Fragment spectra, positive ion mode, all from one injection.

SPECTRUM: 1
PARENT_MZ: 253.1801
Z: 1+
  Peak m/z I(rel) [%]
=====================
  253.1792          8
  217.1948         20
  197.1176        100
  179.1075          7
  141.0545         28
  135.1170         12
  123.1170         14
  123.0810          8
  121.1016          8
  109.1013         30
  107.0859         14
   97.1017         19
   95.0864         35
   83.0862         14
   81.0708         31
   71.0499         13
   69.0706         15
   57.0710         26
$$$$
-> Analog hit: b-Caryophyllene oxide | C=C1CCC2OC2(C)CCC2C1CC2(C)C | [M+H]+ | delta +31.9898 | +O2. Ion C15H25O3+, neutral C15H24O3. Treat the relationship as a lead only. Retention 16.3 min.
Assigned peaks: 253.1792 = precursor | 197.1176 = C11H17O3+ | 179.1075 = C11H15O2+ | 141.0545 = C7H9O3+ | 135.1170 = C10H15+ | 123.1170 = C9H15+ | 123.0810 = C8H11O+ | 121.1016 = C9H13+ | 109.1013 = C8H13+ | 107.0859 = C8H11+ | 97.1017 = C7H13+ | 95.0864 = C7H11+ | 83.0862 = C6H11+ | 81.0708 = C6H9+ | 71.0499 = C4H7O+ | 69.0706 = C5H9+ | 57.0710 = C4H9+

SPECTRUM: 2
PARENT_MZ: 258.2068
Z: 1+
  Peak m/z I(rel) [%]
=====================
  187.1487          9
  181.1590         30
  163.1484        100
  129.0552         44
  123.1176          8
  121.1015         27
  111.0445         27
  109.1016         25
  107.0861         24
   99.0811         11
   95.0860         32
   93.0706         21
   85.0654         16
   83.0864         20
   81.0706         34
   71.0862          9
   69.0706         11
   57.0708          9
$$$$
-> Likely formula C14H24O3 ([M+NH4]+, ion C14H28NO3+). Retention 16.4 min.
Assigned peaks: 187.1487 = C14H19+ | 181.1590 = C12H21O+ | 163.1484 = C12H19+ | 129.0552 = C6H9O3+ | 123.1176 = C9H15+ | 121.1015 = C9H13+ | 111.0445 = C6H7O2+ | 109.1016 = C8H13+ | 107.0861 = C8H11+ | 99.0811 = C6H11O+ | 95.0860 = C7H11+ | 93.0706 = C7H9+ | 85.0654 = C5H9O+ | 83.0864 = C6H11+ | 81.0706 = C6H9+ | 71.0862 = C5H11+ | 69.0706 = C5H9+ | 57.0708 = C4H9+

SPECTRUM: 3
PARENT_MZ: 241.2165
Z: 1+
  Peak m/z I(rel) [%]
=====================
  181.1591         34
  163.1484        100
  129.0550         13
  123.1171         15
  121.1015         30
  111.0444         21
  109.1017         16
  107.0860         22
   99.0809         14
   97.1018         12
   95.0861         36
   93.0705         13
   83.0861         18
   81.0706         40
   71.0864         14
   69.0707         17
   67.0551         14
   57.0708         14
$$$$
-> The ion is C15H29O2+. Retention 16.4 min.
Assigned peaks: 181.1591 = C12H21O+ | 163.1484 = C12H19+ | 123.1171 = C9H15+ | 121.1015 = C9H13+ | 109.1017 = C8H13+ | 107.0860 = C8H11+ | 99.0809 = C6H11O+ | 97.1018 = C7H13+ | 95.0861 = C7H11+ | 93.0705 = C7H9+ | 83.0861 = C6H11+ | 81.0706 = C6H9+ | 71.0864 = C5H11+ | 69.0707 = C5H9+ | 67.0551 = C5H7+ | 57.0708 = C4H9+

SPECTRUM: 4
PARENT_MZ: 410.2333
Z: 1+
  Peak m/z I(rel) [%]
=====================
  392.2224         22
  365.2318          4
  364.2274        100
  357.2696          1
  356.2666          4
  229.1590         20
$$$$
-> Likely formula C25H31NO4 ([M+H]+, ion C25H32NO4+). Retention 16.5 min.
Assigned peaks: 392.2224 = C25H30NO3+ | 364.2274 = C24H30NO2+ | 229.1590 = C16H21O+

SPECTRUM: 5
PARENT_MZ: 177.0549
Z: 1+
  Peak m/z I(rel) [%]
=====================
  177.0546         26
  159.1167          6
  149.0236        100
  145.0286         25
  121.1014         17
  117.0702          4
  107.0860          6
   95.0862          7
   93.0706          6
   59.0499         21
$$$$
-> Ion formula probably C10H9O3+. Retention 16.5 min.
Assigned peaks: 177.0546 = precursor | 149.0236 = C8H5O3+ | 145.0286 = C9H5O2+ | 93.0706 = C7H9+

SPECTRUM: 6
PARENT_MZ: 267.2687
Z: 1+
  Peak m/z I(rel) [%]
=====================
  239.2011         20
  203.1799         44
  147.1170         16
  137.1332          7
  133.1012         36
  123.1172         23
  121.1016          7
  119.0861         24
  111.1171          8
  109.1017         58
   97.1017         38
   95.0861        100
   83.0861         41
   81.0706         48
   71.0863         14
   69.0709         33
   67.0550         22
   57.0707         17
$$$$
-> Likely formula C18H34O ([M+H]+, ion C18H35O+). Retention 16.6 min.
Assigned peaks: 137.1332 = C10H17+ | 123.1172 = C9H15+ | 121.1016 = C9H13+ | 111.1171 = C8H15+ | 109.1017 = C8H13+ | 97.1017 = C7H13+ | 95.0861 = C7H11+ | 83.0861 = C6H11+ | 81.0706 = C6H9+ | 71.0863 = C5H11+ | 69.0709 = C5H9+ | 67.0550 = C5H7+ | 57.0707 = C4H9+

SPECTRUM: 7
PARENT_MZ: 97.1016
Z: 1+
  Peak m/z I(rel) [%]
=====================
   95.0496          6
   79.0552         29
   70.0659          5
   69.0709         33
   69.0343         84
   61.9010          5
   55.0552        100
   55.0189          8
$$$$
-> The ion is C7H13+. Retention 16.6 min.
Assigned peaks: 69.0709 = C5H9+ | 55.0552 = C4H7+

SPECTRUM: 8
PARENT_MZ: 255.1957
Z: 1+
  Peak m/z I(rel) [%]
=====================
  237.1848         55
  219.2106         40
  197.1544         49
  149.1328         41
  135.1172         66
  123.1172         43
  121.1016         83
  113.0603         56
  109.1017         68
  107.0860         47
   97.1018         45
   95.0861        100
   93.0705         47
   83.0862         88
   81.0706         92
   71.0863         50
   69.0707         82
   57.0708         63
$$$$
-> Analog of FA 14:1; mass difference +27.9949, +CO. Formula C15H26O3, [M+H]+. The link is tentative. Retention 16.7 min.
Assigned peaks: 237.1848 = C15H25O2+ | 149.1328 = C11H17+ | 135.1172 = C10H15+ | 123.1172 = C9H15+ | 121.1016 = C9H13+ | 113.0603 = C6H9O2+ | 109.1017 = C8H13+ | 107.0860 = C8H11+ | 97.1018 = C7H13+ | 95.0861 = C7H11+ | 93.0705 = C7H9+ | 83.0862 = C6H11+ | 81.0706 = C6H9+ | 71.0863 = C5H11+ | 69.0707 = C5H9+ | 57.0708 = C4H9+

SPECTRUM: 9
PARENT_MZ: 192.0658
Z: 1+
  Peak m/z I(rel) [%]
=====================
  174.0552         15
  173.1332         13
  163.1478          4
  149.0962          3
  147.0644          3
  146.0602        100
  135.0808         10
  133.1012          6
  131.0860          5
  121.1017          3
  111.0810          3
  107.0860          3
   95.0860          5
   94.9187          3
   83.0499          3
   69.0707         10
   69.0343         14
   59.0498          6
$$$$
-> Likely formula C10H9NO3 ([M+H]+, ion C10H10NO3+). Retention 16.8 min.
Ranked candidates for C10H9NO3 [M+H]+: (2-oxo-2,3-dihydro-1H-indol-3-yl)acetic acid, O=C(O)CC1C(O)=Nc2ccccc21, p=19% | 5-hydroxy-2-methylindole-2-carboxylic acid, CC1(C(=O)O)C=c2cc(O)ccc2=N1, p=4% | other, p=77%
Assigned peaks: 174.0552 = C10H8NO2+ | 146.0602 = C9H8NO+ | 69.0343 = C4H5O+

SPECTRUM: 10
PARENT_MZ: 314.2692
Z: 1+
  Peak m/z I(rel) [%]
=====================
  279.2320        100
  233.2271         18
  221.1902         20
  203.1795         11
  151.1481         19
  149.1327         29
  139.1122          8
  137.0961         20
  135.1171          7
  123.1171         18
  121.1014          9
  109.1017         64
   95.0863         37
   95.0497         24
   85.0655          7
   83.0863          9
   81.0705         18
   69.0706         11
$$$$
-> The ion is C18H36NO3+. Retention 16.9 min.
Assigned peaks: 279.2320 = C18H31O2+ | 233.2271 = C17H29+ | 221.1902 = C15H25O+ | 203.1795 = C15H23+ | 151.1481 = C11H19+ | 149.1327 = C11H17+ | 139.1122 = C9H15O+ | 137.0961 = C9H13O+ | 135.1171 = C10H15+ | 123.1171 = C9H15+ | 121.1014 = C9H13+ | 109.1017 = C8H13+ | 95.0863 = C7H11+ | 95.0497 = C6H7O+ | 85.0655 = C5H9O+ | 83.0863 = C6H11+ | 81.0705 = C6H9+ | 69.0706 = C5H9+

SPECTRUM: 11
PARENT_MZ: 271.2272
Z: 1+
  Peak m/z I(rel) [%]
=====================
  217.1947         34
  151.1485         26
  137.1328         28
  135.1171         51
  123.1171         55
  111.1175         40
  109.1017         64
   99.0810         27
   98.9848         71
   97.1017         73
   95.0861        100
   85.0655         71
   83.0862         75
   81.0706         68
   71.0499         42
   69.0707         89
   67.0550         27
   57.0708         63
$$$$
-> The ion is C16H31O3+. Class: Fatty Acyls. Retention 17.2 min.
Assigned peaks: 151.1485 = C11H19+ | 137.1328 = C10H17+ | 135.1171 = C10H15+ | 123.1171 = C9H15+ | 111.1175 = C8H15+ | 109.1017 = C8H13+ | 99.0810 = C6H11O+ | 97.1017 = C7H13+ | 95.0861 = C7H11+ | 85.0655 = C5H9O+ | 83.0862 = C6H11+ | 81.0706 = C6H9+ | 71.0499 = C4H7O+ | 69.0707 = C5H9+ | 67.0550 = C5H7+ | 57.0708 = C4H9+

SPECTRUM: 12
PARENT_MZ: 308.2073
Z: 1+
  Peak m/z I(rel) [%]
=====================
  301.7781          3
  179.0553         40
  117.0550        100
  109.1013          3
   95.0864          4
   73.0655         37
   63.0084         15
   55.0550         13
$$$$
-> Likely formula C14H26O6 ([M+NH4]+, ion C14H30NO6+). Retention 17.2 min.
Ranked candidates for C14H26O6 [M+NH4]+: CC(OC(=O)OC(C)(C)C)C(C)OC(=O)OC(C)(C)C, p=11% | CC(C)(C)OC(=O)OCCCCOC(=O)OC(C)(C)C (in silico), p=8% | butan-2-yl 3-butan-2-yloxycarbonyloxybutan-2-yl carbonate, CCC(C)OC(=O)OC(C)C(C)OC(=O)OC(C)CC, p=4% | other, p=77%
Assigned peaks: 179.0553 = C6H11O6+ | 117.0550 = C5H9O3+ | 95.0864 = C7H11+ | 73.0655 = C4H9O+ | 63.0084 = CH3O3+ | 55.0550 = C4H7+

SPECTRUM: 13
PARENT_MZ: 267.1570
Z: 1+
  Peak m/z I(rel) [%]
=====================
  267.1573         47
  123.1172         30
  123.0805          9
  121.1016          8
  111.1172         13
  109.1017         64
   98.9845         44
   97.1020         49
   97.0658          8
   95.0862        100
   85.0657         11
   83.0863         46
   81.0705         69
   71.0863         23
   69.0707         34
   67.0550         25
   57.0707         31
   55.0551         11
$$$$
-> The ion is C13H24NaO4+. Another ion of the same compound would help confirm this. Retention 17.3 min.
Assigned peaks: 267.1573 = precursor | 123.1172 = C9H15+ | 123.0805 = C8H11O+ | 121.1016 = C9H13+ | 111.1172 = C8H15+ | 109.1017 = C8H13+ | 97.1020 = C7H13+ | 97.0658 = C6H9O+ | 95.0862 = C7H11+ | 85.0657 = C5H9O+ | 83.0863 = C6H11+ | 81.0705 = C6H9+ | 71.0863 = C5H11+ | 69.0707 = C5H9+ | 67.0550 = C5H7+ | 57.0707 = C4H9+ | 55.0551 = C4H7+

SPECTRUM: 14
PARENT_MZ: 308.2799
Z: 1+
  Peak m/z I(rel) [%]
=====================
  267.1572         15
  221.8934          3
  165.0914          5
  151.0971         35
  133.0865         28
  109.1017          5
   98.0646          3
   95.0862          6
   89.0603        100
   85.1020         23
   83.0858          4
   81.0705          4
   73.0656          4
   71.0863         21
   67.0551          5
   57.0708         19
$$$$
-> Likely formula C16H34O4 ([M+NH4]+, ion C16H38NO4+). Class: Organooxygen compounds. Retention 17.3 min.
Ranked candidates for C16H34O4 [M+NH4]+: 2-[2-(2-decoxyethoxy)ethoxy]ethanol, CCCCCCCCCCOCCOCCOCCO, p=49% | 2-[2-[2-(8-methylnonoxy)ethoxy]ethoxy]ethanol, CC(C)CCCCCCCOCCOCCOCCO, p=14% | 2-[2-[2-(3-methylnonoxy)ethoxy]ethoxy]ethanol, CCCCCCC(C)CCOCCOCCOCCO, p=6% | 2-[2-[2-(7-methylnonoxy)ethoxy]ethoxy]ethanol, CCC(C)CCCCCCOCCOCCOCCO, p=4% | other, p=27%
Assigned peaks: 151.0971 = C6H15O4+ | 109.1017 = C8H13+ | 95.0862 = C7H11+ | 85.1020 = C6H13+ | 71.0863 = C5H11+ | 67.0551 = C5H7+ | 57.0708 = C4H9+

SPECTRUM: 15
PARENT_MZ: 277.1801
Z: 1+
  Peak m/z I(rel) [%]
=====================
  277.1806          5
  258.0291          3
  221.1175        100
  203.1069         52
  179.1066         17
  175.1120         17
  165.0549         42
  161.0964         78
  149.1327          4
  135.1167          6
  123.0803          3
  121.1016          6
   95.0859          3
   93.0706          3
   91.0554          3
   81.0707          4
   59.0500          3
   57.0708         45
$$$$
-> The ion is C17H25O3+. Retention 17.3 min.
Ranked candidates for C17H24O3 [M+H]+: CC(C)(C)C1=CC(=CC(=O)CO)C=C(C(C)(C)C)C1=O, p=10% | other, p=90%
Assigned peaks: 277.1806 = precursor | 221.1175 = C13H17O3+ | 203.1069 = C13H15O2+ | 179.1066 = C11H15O2+ | 175.1120 = C12H15O+ | 165.0549 = C9H9O3+ | 161.0964 = C11H13O+ | 149.1327 = C11H17+ | 135.1167 = C10H15+ | 121.1016 = C9H13+ | 81.0707 = C6H9+ | 57.0708 = C4H9+

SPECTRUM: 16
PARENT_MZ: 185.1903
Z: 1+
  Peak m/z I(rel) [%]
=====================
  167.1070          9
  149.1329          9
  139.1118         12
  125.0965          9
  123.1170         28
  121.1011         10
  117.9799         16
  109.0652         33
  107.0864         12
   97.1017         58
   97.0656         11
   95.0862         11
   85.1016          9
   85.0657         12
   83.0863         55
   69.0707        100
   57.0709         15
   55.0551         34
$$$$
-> Likely formula C12H24O ([M+H]+, ion C12H25O+). Retention 17.6 min.
Assigned peaks: 123.1170 = C9H15+ | 97.1017 = C7H13+ | 95.0862 = C7H11+ | 85.1016 = C6H13+ | 85.0657 = C5H9O+ | 83.0863 = C6H11+ | 69.0707 = C5H9+ | 57.0709 = C4H9+ | 55.0551 = C4H7+

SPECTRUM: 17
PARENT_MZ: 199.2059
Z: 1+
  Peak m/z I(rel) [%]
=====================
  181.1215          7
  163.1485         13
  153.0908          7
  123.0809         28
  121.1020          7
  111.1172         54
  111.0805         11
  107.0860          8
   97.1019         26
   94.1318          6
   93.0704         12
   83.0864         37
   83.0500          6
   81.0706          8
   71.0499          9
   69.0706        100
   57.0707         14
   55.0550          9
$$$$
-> Likely formula C13H26O ([M+H]+, ion C13H27O+). Retention 17.6 min.
Assigned peaks: 111.1172 = C8H15+ | 97.1019 = C7H13+ | 83.0864 = C6H11+ | 81.0706 = C6H9+ | 71.0499 = C4H7O+ | 69.0706 = C5H9+ | 57.0707 = C4H9+ | 55.0550 = C4H7+

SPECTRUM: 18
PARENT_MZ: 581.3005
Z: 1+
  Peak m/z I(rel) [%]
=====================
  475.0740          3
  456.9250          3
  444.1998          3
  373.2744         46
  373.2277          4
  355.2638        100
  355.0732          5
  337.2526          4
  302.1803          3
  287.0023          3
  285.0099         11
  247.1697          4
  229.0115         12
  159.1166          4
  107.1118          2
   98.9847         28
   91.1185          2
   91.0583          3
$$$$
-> No annotation. Retention 17.7 min.

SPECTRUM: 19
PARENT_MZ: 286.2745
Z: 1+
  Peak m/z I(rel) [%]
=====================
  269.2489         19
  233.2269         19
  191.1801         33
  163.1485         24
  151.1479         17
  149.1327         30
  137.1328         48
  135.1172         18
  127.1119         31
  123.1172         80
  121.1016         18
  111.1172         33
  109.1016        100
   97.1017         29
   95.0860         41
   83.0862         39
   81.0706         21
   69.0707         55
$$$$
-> Likely formula C17H32O2 ([M+NH4]+, ion C17H36NO2+). Retention 17.9 min.
Assigned peaks: 269.2489 = C17H33O2+ | 233.2269 = C17H29+ | 191.1801 = C14H23+ | 151.1479 = C11H19+ | 149.1327 = C11H17+ | 137.1328 = C10H17+ | 135.1172 = C10H15+ | 127.1119 = C8H15O+ | 123.1172 = C9H15+ | 121.1016 = C9H13+ | 111.1172 = C8H15+ | 109.1016 = C8H13+ | 97.1017 = C7H13+ | 95.0860 = C7H11+ | 83.0862 = C6H11+ | 81.0706 = C6H9+ | 69.0707 = C5H9+

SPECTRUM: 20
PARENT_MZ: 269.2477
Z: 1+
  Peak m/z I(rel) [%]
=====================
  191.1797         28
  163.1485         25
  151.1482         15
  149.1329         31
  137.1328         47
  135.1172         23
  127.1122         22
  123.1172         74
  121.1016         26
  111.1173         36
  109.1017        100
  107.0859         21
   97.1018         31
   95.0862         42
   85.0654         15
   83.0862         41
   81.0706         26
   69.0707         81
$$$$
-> The ion is C17H33O2+. May be an in-source fragment of scan 19. Retention 17.9 min.
Assigned peaks: 191.1797 = C14H23+ | 151.1482 = C11H19+ | 137.1328 = C10H17+ | 135.1172 = C10H15+ | 127.1122 = C8H15O+ | 123.1172 = C9H15+ | 121.1016 = C9H13+ | 111.1173 = C8H15+ | 109.1017 = C8H13+ | 107.0859 = C8H11+ | 97.1018 = C7H13+ | 95.0862 = C7H11+ | 85.0654 = C5H9O+ | 83.0862 = C6H11+ | 81.0706 = C6H9+ | 69.0707 = C5H9+

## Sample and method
Sample origin: Mus musculus
MS platform: Q-Exactive
Preparation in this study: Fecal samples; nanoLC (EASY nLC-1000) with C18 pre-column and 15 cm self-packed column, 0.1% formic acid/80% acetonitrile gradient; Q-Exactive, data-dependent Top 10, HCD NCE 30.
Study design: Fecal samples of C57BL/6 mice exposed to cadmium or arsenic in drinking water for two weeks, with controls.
Method: nanoLC Q-Exactive positive DDA
Medium: drinking water
Time: 2 weeks exposure
Strain: C57BL/6
Material: feces
Data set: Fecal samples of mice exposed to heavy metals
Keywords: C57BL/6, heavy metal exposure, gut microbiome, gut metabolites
